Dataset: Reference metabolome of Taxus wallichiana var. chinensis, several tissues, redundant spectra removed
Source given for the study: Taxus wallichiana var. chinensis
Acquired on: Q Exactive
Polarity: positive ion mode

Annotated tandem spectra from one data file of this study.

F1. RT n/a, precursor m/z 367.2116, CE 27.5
117.0701 769 "C9H9+"
151.0755 522 "C9H11O2+"
161.0600 770 "C10H9O2+"
175.0753 1000 "C11H11O2+ loss of C9H20O4"
177.0910 514 "C11H13O2+ loss of C9H18O4"
189.0908 712 "C12H13O2+ loss of C8H18O4"
195.1016 475 "C11H15O3+ loss of C9H16O3"
207.1015 805 "C12H15O3+ loss of C8H16O3"
317.1746 718 "C19H25O4+ loss of CH6O2"
349.2003 478 "C20H29O5+ loss of H2O"
Annotation: The ion is C20H31O6+.

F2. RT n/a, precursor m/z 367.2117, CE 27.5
117.0702 800 "C9H9+"
161.0596 912 "C10H9O2+"
175.0753 1000 "C11H11O2+ loss of C9H20O4"
177.0912 521 "C11H13O2+ loss of C9H18O4"
189.0911 752 "C12H13O2+ loss of C8H18O4"
195.1016 587 "C11H15O3+ loss of C9H16O3"
203.1070 484 "C13H15O2+ loss of C7H16O4"
207.1018 978 "C12H15O3+ loss of C8H16O3"
299.1648 546 "C19H23O3+ loss of CH8O3"
317.1747 748 "C19H25O4+ loss of CH6O2"
Annotation: The ion is C20H31O6+.

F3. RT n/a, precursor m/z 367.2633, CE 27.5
93.0702 432 "C7H9+"
95.0864 504 "C7H11+"
105.0707 601 "C8H9+"
107.0861 597 "C8H11+"
109.1015 467 "C8H13+"
119.0857 1000 "C9H11+"
121.1012 499 "C9H13+"
133.1013 443 "C10H13+"
145.1012 616 "C11H13+"
157.1012 569 "C12H13+"
Annotation: The ion is C25H35O2+. Likely class: Prenol lipids.
Chance of each structure: CC(C=O)=CC=CC=C(C)C=CC=C(C)C=CC1C(C)=CC(O)CC1(C)C as [M+H]+, p=19% | CC(C=O)=CC=CC=C(C)C=CC=C(C)C=CC1(O)C(C)(C)CCCC1(C)O as [M+H-H2O]+, p=8% | something else, p=73%

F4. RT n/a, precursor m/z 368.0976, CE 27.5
178.0498 385 "C9H8NO3+ loss of C7H10O6"
206.0447 1000 "C10H8NO4+ loss of C6H10O5"
242.0729 52
368.0972 199 "C16H18NO9+ (precursor)"
Annotation: The ion is C16H18NO9+.

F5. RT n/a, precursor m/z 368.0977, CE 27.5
178.0498 380 "C9H8NO3+ loss of C7H10O6"
206.0448 1000 "C10H8NO4+ loss of C6H10O5"
368.0974 175 "C16H18NO9+ (precursor)"
Annotation: Likely formula C16H17NO9 ([M+H]+, ion C16H18NO9+).
Chance of each structure for C16H17NO9 [M+H]+: Xanthurenate-8-O-glucoside, O=C(O)c1cc(O)c2cccc(OC3OC(CO)C(O)C(O)C3O)c2n1, p=15% | something else, p=85%

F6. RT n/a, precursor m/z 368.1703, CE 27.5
109.0526 93
120.0441 59
136.0758 50
146.0600 86
174.0915 118 "C11H12NO+ loss of C7H14O6"
178.1218 68 "C11H16NO+ loss of C7H10O6"
188.1075 82 "C12H14NO+ loss of C6H12O6"
189.1148 1000 "C12H15NO+•"
206.1175 884 "C12H16NO2+ loss of C6H10O5"
368.1702 651 "C18H26NO7+ (precursor)"
Annotation: Precursor ion composition C18H26NO7+; no structure assigned.

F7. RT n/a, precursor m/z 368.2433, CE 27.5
107.0859 92 "C8H11+"
119.0858 1000 "C9H11+"
121.1014 35
133.0647 74 "C9H9O+"
147.0805 41 "C10H11O+"
213.1270 43
255.1741 123 "C18H23O+ loss of C2H11NO4"
315.1953 945 "C20H27O3+ loss of 2 H2O + NH3"
333.2059 38
368.2428 317 "C20H34NO5+ (precursor)"
Annotation: Likely formula C20H30O5 ([M+NH4]+, ion C20H34NO5+). Likely class: Prenol lipids.

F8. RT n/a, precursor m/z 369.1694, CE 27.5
159.0807 133 "C11H11O+"
193.1009 106 "C15H13+ loss of C7H12O5"
211.1114 166 "C15H15O+ loss of C7H10O4"
237.1278 106 "C17H17O+ loss of C5H8O4"
263.1428 146 "C19H19O+ loss of C3H6O4"
281.1520 144
291.1377 119 "C20H19O2+ loss of C2H6O3"
309.1480 350 "C20H21O3+ loss of C2H4O2"
327.1588 285 "C20H23O4+ loss of C2H2O"
369.1694 1000 "C22H25O5+ (precursor)"
Annotation: The ion is C22H25O5+.

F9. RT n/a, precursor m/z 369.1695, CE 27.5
93.0702 101 "C7H9+"
159.0802 118 "C11H11O+"
211.1117 178 "C15H15O+ loss of C7H10O4"
237.1271 184 "C17H17O+ loss of C5H8O4"
263.1444 119
265.1217 103 "C18H17O2+ loss of C4H8O3"
281.1531 153 "C19H21O2+ loss of C3H4O3"
309.1481 337 "C20H21O3+ loss of C2H4O2"
327.1590 326 "C20H23O4+ loss of C2H2O"
369.1696 1000 "C22H25O5+ (precursor)"
Annotation: The ion is C22H25O5+.

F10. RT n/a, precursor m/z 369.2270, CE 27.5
81.0705 116 "C6H9+"
111.0444 186 "C6H7O2+"
137.0597 1000 "C8H9O2+"
147.1168 65 "C11H15+"
161.0958 61 "C11H13O+"
175.1119 68 "C12H15O+ loss of C8H18O5"
203.1797 59 "C15H23+ loss of C5H10O6"
277.1798 505 "C17H25O3+ loss of C3H8O3"
351.2162 199 "C20H31O5+ loss of H2O"
369.2264 226 "C20H33O6+ (precursor)"
Annotation: The ion is C20H33O6+.

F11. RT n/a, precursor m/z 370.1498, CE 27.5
69.0343 164 "C4H5O+"
81.0342 306 "C5H5O+"
106.0292 977 "C6H4NO+"
109.0288 262 "C6H5O2+"
124.0394 1000 "C6H6NO2+"
127.0390 108 "C6H7O3+"
250.0709 375 "C12H12NO5+ loss of C5H12O3"
268.0815 289 "C12H14NO6+ loss of C5H10O2"
352.1389 317 "C17H22NO7+ loss of H2O"
370.1485 132 "C17H24NO8+ (precursor)"
Annotation: Likely formula C17H23NO8 ([M+H]+, ion C17H24NO8+).

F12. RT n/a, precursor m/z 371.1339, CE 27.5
117.0338 70 "C8H5O+"
145.0284 545 "C9H5O2+"
149.0600 43 "C9H9O2+"
177.0546 1000 "C10H9O3+ loss of C7H14O6"
Annotation: Likely formula C17H22O9 ([M+H]+, ion C17H23O9+). Likely class: Cinnamic acids and derivatives.
Chance of each structure for C17H22O9 [M+H]+: COc1cc(C=CC(=O)OCC2OC(OC)C(O)C(O)C2O)ccc1O, p=42% | something else, p=58%

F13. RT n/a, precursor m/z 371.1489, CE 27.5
123.0442 795 "C7H7O2+"
147.0441 514 "C9H7O2+"
149.0595 250 "C9H9O2+"
151.0390 758 "C8H7O3+"
161.0593 126 "C10H9O2+"
165.0546 345 "C9H9O3+"
177.0547 172 "C10H9O3+ loss of C11H14O3"
207.0656 114 "C11H11O4+ loss of C10H12O2"
219.1016 1000 "C13H15O3+ loss of C8H8O3"
371.1480 951 "C21H23O6+ (precursor)"
Annotation: Likely formula C21H22O6 ([M+H]+, ion C21H23O6+). Likely class: Flavonoids.

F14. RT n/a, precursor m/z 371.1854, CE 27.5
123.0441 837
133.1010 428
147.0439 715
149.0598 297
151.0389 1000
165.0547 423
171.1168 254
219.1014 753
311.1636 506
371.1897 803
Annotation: Not annotated.

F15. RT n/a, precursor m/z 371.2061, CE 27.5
105.0700 299 "C8H9+"
119.0861 207 "C9H11+"
121.1013 179 "C9H13+"
131.0856 165 "C10H11+"
133.1012 423 "C10H13+"
151.1117 1000 "C10H15O+"
161.1326 235 "C12H17+"
173.1329 227 "C13H17+ loss of C6H14O7"
191.1431 198 "C13H19O+ loss of C6H12O6"
209.1535 450 "C13H21O2+ loss of C6H10O5"
Annotation: The ion is C19H31O7+.

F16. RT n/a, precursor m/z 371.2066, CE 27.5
85.0291 102 "C4H5O2+"
97.0286 39
107.0858 41 "C8H11+"
137.0957 48 "C9H13O+"
149.0961 1000 "C10H13O+"
151.1116 52 "C10H15O+"
165.1275 145 "C11H17O+"
191.1433 121 "C13H19O+ loss of C6H12O6"
209.1535 546 "C13H21O2+ loss of C6H10O5"
371.2080 48 "C19H31O7+ (precursor)"
Annotation: The ion is C19H31O7+.

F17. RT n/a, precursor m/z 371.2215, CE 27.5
93.0703 54 "C7H9+"
109.0650 24 "C7H9O+"
123.0806 469 "C8H11O+"
145.1013 22 "C11H13+"
161.0965 49 "C11H13O+"
173.0961 45 "C12H13O+ loss of C11H18O3"
201.1272 26 "C14H17O+ loss of C9H14O3"
215.1431 215 "C15H19O+ loss of C8H12O3"
353.2110 54 "C23H29O3+ loss of H2O"
371.2216 1000 "C23H31O4+ (precursor)"
Annotation: The ion is C23H31O4+.

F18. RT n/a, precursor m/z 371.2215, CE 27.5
93.0703 55 "C7H9+"
109.0653 58 "C7H9O+"
123.0807 468 "C8H11O+"
137.0961 33 "C9H13O+"
161.0959 34 "C11H13O+"
173.0965 32 "C12H13O+ loss of C11H18O3"
215.1432 221 "C15H19O+ loss of C8H12O3"
335.2005 37 "C23H27O2+ loss of 2 H2O"
353.2112 68 "C23H29O3+ loss of H2O"
371.2215 1000 "C23H31O4+ (precursor)"
Annotation: The ion is C23H31O4+.

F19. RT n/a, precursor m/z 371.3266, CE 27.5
57.0708 34
71.0862 32
268.2632 1000 "C17H34NO+ loss of C4H9NO2"
371.3255 42 "C21H43N2O3+ (precursor)"
Annotation: The ion is C21H43N2O3+.

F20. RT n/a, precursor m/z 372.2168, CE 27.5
83.0500 52 "C5H7O+"
105.0702 32 "C8H9+"
107.0859 34 "C8H11+"
119.0856 37 "C9H11+"
133.1012 27 "C10H13+"
159.1166 39 "C12H15+"
177.1285 44 "C12H17O+ loss of C10H13NO3"
330.2081 49
331.1900 148 "C20H27O4+ loss of C2H3N"
372.2172 1000 "C22H30NO4+ (precursor)"
Annotation: The ion is C22H30NO4+.

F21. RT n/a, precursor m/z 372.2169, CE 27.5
55.0550 9 "C4H7+"
81.0706 15 "C6H9+"
83.0500 9 "C5H7O+"
105.0702 12 "C8H9+"
107.0858 10 "C8H11+"
183.1170 10 "C14H15+ loss of C8H15NO4"
255.7610 10
268.1685 15
312.1953 35 "C20H26NO2+ loss of C2H4O2"
372.2167 1000 "C22H30NO4+ (precursor)"
Annotation: The ion is C22H30NO4+.

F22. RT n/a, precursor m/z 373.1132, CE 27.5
177.0184 344 "C9H5O4+ loss of C7H16O6"
195.0289 749 "C9H7O5+ loss of C7H14O5"
205.0496 569 "C11H9O4+ loss of C5H12O6"
217.0493 330
219.0287 687
235.0599 1000 "C12H11O5+ loss of C4H10O5"
253.0704 304 "C12H13O6+ loss of C4H8O4"
277.0709 295 "C14H13O6+ loss of C2H8O4"
337.0918 300 "C16H17O8+ loss of 2 H2O"
373.1103 463 "C16H21O10+ (precursor)"
Annotation: Likely formula C16H20O10 ([M+H]+, ion C16H21O10+).

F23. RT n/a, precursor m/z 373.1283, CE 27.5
109.0652 37
137.0598 1000 "C8H9O2+"
175.0753 79 "C11H11O2+ loss of C9H10O5"
187.0751 194 "C12H11O2+ loss of C8H10O5"
219.0645 35
231.0652 34
373.1261 132 "C20H21O7+ (precursor)"
Annotation: Likely formula C20H20O7 ([M+H]+, ion C20H21O7+).

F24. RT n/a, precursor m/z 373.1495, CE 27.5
85.0653 368 "C5H9O+"
205.0862 553 "C12H13O3+ loss of C5H12O6"
217.0858 584
223.0965 513 "C12H15O4+ loss of C5H10O5"
235.0960 1000 "C13H15O4+ loss of C4H10O5"
253.1066 647 "C13H17O5+ loss of C4H8O4"
271.0963 581 "C16H15O4+ loss of CH10O5"
277.1068 779 "C15H17O5+ loss of C2H8O4"
289.1077 592 "C16H17O5+ loss of CH8O4"
337.1283 382 "C17H21O7+ loss of 2 H2O"
Annotation: Likely formula C17H24O9 ([M+H]+, ion C17H25O9+).

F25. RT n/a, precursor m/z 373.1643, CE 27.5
193.1008 147 "C15H13+ loss of C6H12O6"
197.0954 158 "C14H13O+ loss of C7H12O5"
199.1112 190 "C14H15O+ loss of C7H10O5"
207.1166 162 "C16H15+ loss of C5H10O6"
210.1038 154 "C15H14O+•"
211.1117 391 "C15H15O+ loss of C6H10O5"
223.1117 246 "C16H15O+ loss of C5H10O5"
225.1272 296 "C16H17O+ loss of C5H8O5"
253.1222 273 "C17H17O2+ loss of C4H8O4"
373.1638 1000 "C21H25O6+ (precursor)"
Annotation: The ion is C21H25O6+.

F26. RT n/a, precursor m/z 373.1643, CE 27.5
155.0857 159 "C12H11+"
207.1173 165 "C16H15+ loss of C5H10O6"
210.1042 161 "C15H14O+•"
211.1118 344 "C15H15O+ loss of C6H10O5"
223.1117 220 "C16H15O+ loss of C5H10O5"
225.1273 313 "C16H17O+ loss of C5H8O5"
235.1114 162 "C17H15O+ loss of C4H10O5"
253.1218 389 "C17H17O2+ loss of C4H8O4"
313.1424 156
373.1631 1000 "C21H25O6+ (precursor)"
Annotation: The ion is C21H25O6+.

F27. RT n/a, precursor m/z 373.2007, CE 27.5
105.0701 206 "C8H9+"
119.0858 187 "C9H11+"
145.1014 173 "C11H13+"
183.1168 171 "C14H15+ loss of C8H14O5"
211.1117 243 "C15H15O+ loss of C7H14O4"
253.1212 194
267.1748 176 "C19H23O+ loss of C3H6O4"
295.1682 292
313.1799 772 "C20H25O3+ loss of C2H4O2"
373.2014 1000 "C22H29O5+ (precursor)"
Annotation: The ion is C22H29O5+.

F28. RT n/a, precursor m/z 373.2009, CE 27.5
79.0549 709 "C6H7+"
83.0497 427 "C5H7O+"
105.0703 381 "C8H9+"
107.0494 537 "C7H7O+"
107.0857 310 "C8H11+"
111.0444 609 "C6H7O2+"
119.0857 285 "C9H11+"
205.1224 368 "C13H17O2+ loss of C9H12O3"
313.1797 1000 "C20H25O3+ loss of C2H4O2"
331.1896 988
Annotation: The ion is C22H29O5+.

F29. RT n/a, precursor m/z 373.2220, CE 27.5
85.0655 242 "C5H9O+"
95.0860 347 "C7H11+"
119.0857 299 "C9H11+"
124.0395 247
133.1011 204 "C10H13+"
135.1168 234 "C10H15+"
155.1066 1000 "C9H15O2+"
175.1480 400 "C13H19+ loss of C6H14O7"
193.1587 374 "C13H21O+ loss of C6H12O6"
211.1692 934 "C13H23O2+ loss of C6H10O5"
Annotation: Likely formula C19H32O7 ([M+H]+, ion C19H33O7+).

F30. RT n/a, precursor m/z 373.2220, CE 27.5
85.0654 191 "C5H9O+"
95.0861 292 "C7H11+"
109.1015 176 "C8H13+"
119.0857 299 "C9H11+"
133.1013 176 "C10H13+"
135.1170 206 "C10H15+"
155.1066 1000 "C9H15O2+"
175.1481 373 "C13H19+ loss of C6H14O7"
193.1589 343 "C13H21O+ loss of C6H12O6"
211.1693 912 "C13H23O2+ loss of C6H10O5"
Annotation: Likely formula C19H32O7 ([M+H]+, ion C19H33O7+).
